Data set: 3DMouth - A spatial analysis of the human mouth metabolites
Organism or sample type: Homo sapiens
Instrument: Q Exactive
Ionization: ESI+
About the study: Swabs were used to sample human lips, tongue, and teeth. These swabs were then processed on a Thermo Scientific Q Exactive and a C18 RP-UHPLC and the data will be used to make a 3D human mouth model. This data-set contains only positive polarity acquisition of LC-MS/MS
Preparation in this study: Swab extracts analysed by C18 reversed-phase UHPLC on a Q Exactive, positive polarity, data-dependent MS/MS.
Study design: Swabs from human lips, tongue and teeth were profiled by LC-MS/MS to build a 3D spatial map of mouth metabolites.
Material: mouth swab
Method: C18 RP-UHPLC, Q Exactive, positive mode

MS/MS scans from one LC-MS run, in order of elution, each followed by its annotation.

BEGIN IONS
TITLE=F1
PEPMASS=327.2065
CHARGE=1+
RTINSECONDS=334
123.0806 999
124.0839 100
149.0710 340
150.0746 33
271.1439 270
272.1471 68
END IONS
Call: Likely formula C20H26N2O2 ([M+H]+, ion C20H27N2O2+). Class: Benzene and substituted derivatives.
Peaks:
- 123.0806 C8H11O+
- 149.0710 C8H9N2O+
- 271.1439 C16H19N2O2+ loss of C4H8

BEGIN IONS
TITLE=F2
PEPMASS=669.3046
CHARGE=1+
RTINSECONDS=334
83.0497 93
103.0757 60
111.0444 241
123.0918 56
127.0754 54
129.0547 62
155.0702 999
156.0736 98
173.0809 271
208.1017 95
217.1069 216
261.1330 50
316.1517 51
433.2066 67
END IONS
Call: No confident match or formula.

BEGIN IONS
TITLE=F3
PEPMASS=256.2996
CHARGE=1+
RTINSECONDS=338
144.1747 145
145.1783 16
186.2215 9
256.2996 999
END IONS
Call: Composition C17H38N+; not identified further. Class: Organonitrogen compounds.
Peaks:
- 144.1747 C9H22N+
- 186.2215 C12H28N+ loss of C5H10
- 256.2996 C17H38N+ precursor

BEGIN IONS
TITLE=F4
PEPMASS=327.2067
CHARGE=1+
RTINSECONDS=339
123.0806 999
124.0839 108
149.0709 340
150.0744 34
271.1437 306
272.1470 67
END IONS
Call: Likely formula C20H26N2O2 ([M+H]+, ion C20H27N2O2+). Class: Benzene and substituted derivatives.
Peaks:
- 123.0806 C8H11O+
- 149.0709 C8H9N2O+
- 271.1437 C16H19N2O2+ loss of C4H8

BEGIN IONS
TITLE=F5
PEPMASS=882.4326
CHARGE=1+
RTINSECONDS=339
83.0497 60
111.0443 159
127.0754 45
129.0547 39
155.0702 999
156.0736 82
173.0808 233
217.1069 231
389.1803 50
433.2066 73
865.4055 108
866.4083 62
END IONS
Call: Likely formula C40H64O20 ([M+NH4]+, ion C40H68NO20+).
Peaks:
- 83.0497 C5H7O+
- 111.0443 C6H7O2+
- 127.0754 C7H11O2+
- 217.1069 C10H17O5+
- 389.1803 C18H29O9+
- 865.4055 C40H65O20+ loss of NH3
- 866.4083 C39H64NO20+ loss of CH4

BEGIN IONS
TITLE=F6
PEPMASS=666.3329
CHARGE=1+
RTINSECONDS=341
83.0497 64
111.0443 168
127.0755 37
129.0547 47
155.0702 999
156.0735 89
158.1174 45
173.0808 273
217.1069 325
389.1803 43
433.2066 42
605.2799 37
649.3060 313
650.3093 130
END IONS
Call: Likely formula C30H48O15 ([M+NH4]+, ion C30H52NO15+). Class: Carboxylic acids and derivatives.
Peaks:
- 83.0497 C5H7O+
- 111.0443 C6H7O2+
- 129.0547 C6H9O3+
- 158.1174 C8H16NO2+
- 217.1069 C10H17O5+
- 389.1803 C18H29O9+
- 433.2066 C20H33O10+
- 649.3060 C30H49O15+ loss of NH3
Ranked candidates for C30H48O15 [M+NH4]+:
- O=C1CCCCC(=O)OCCOCCOC(=O)CCCCC(=O)OCCOCCOC(=O)CCCCC(=O)OCCOCCO1 (in silico) 21%
- other 79%

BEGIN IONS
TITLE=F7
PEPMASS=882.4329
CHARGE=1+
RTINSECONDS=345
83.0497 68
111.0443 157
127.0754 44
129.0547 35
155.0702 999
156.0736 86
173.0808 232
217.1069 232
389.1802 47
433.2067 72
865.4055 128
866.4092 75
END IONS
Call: Likely formula C40H64O20 ([M+NH4]+, ion C40H68NO20+).
Peaks:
- 83.0497 C5H7O+
- 111.0443 C6H7O2+
- 127.0754 C7H11O2+
- 217.1069 C10H17O5+
- 865.4055 C40H65O20+ loss of NH3
- 866.4092 C39H64NO20+ loss of CH4

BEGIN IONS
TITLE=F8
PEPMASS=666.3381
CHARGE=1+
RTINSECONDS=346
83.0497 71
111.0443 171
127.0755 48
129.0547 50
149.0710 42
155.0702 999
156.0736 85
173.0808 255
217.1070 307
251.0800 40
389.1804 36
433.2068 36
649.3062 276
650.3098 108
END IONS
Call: Likely formula C30H48O15 ([M+NH4]+, ion C30H52NO15+). Class: Carboxylic acids and derivatives.
Peaks:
- 83.0497 C5H7O+
- 111.0443 C6H7O2+
- 127.0755 C7H11O2+
- 129.0547 C6H9O3+
- 217.1070 C10H17O5+
- 649.3062 C30H49O15+ loss of NH3
Ranked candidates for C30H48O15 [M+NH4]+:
- O=C1CCCCC(=O)OCCOCCOC(=O)CCCCC(=O)OCCOCCOC(=O)CCCCC(=O)OCCOCCO1 (in silico) 21%
- other 79%

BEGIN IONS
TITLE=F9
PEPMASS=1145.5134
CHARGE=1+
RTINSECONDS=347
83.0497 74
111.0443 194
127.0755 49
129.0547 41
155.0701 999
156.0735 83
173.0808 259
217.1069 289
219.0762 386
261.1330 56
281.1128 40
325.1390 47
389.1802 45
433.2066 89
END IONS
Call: Unknown.

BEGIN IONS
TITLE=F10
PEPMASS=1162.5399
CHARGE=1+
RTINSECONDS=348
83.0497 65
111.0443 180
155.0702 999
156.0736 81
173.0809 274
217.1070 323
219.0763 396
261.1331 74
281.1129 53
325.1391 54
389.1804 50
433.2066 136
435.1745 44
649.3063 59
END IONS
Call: No annotation.

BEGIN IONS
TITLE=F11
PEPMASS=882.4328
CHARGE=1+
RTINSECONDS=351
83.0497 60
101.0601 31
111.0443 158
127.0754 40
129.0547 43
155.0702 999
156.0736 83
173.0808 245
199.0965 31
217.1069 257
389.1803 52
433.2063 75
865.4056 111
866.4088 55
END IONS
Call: Likely formula C40H64O20 ([M+NH4]+, ion C40H68NO20+).
Peaks:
- 83.0497 C5H7O+
- 111.0443 C6H7O2+
- 129.0547 C6H9O3+
- 217.1069 C10H17O5+
- 389.1803 C18H29O9+
- 865.4056 C40H65O20+ loss of NH3

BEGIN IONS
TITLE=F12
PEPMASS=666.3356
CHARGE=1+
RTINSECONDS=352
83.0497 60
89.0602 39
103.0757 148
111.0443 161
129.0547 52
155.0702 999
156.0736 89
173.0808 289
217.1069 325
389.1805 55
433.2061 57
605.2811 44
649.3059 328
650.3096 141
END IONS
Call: Likely formula C30H48O15 ([M+NH4]+, ion C30H52NO15+). Class: Carboxylic acids and derivatives.
Peaks:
- 83.0497 C5H7O+
- 103.0757 C5H11O2+
- 111.0443 C6H7O2+
- 129.0547 C6H9O3+
- 217.1069 C10H17O5+
- 389.1805 C18H29O9+
- 433.2061 C20H33O10+
- 605.2811 C28H45O14+ loss of C2H7NO
- 649.3059 C30H49O15+ loss of NH3
Ranked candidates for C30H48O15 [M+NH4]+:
- O=C1CCCCC(=O)OCCOCCOC(=O)CCCCC(=O)OCCOCCOC(=O)CCCCC(=O)OCCOCCO1 (in silico) 21%
- other 79%

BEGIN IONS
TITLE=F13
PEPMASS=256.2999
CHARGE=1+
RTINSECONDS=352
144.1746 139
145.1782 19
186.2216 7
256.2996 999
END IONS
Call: Composition C17H38N+; not identified further. Class: Organonitrogen compounds.
Peaks:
- 144.1746 C9H22N+
- 186.2216 C12H28N+ loss of C5H10
- 256.2996 C17H38N+ precursor

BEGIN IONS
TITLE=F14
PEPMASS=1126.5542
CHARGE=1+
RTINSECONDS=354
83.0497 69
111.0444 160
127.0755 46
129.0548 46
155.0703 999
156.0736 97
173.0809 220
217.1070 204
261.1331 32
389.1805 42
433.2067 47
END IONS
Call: Unknown.

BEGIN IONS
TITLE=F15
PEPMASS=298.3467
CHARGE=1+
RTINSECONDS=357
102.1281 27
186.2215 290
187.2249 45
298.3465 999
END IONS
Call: Composition C20H44N+; not identified further. Class: Organonitrogen compounds.
Peaks:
- 102.1281 C6H16N+
- 186.2215 C12H28N+
- 298.3465 C20H44N+ precursor

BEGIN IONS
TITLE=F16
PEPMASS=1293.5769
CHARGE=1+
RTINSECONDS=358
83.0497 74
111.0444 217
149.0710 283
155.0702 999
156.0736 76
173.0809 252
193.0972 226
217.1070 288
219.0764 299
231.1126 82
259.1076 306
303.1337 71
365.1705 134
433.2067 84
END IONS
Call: No confident match or formula.

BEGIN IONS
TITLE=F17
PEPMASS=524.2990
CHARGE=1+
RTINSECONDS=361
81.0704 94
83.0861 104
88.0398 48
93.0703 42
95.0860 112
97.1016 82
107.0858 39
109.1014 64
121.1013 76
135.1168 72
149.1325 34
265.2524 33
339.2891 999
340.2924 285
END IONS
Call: [M+H]+ of C24H46NO9P. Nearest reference: LPS 18:1; the fit is partial. Compound class: lysophosphatidylserine.
Peaks:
- 81.0704 C6H9+
- 88.0398 C3H6NO2+
- 93.0703 C7H9+
- 109.1014 C8H13+
- 121.1013 C9H13+
- 265.2524 C18H33O+
- 339.2891 C21H39O3+

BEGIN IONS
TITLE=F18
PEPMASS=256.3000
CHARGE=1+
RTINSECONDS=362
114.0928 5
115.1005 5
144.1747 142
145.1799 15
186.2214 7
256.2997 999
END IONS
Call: Composition C17H38N+; not identified further. Class: Organonitrogen compounds.
Peaks:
- 144.1747 C9H22N+
- 186.2214 C12H28N+ loss of C5H10
- 256.2997 C17H38N+ precursor

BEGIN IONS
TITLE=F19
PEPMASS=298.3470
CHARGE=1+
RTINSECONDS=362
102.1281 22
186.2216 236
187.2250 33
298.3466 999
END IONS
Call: Composition C20H44N+; not identified further. Class: Organonitrogen compounds.
Peaks:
- 102.1281 C6H16N+
- 186.2216 C12H28N+
- 298.3466 C20H44N+ precursor

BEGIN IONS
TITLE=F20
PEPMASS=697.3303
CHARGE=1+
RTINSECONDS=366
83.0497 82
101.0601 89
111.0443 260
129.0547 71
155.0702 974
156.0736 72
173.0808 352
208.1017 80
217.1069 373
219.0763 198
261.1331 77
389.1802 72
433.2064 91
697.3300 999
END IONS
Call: Not annotated.
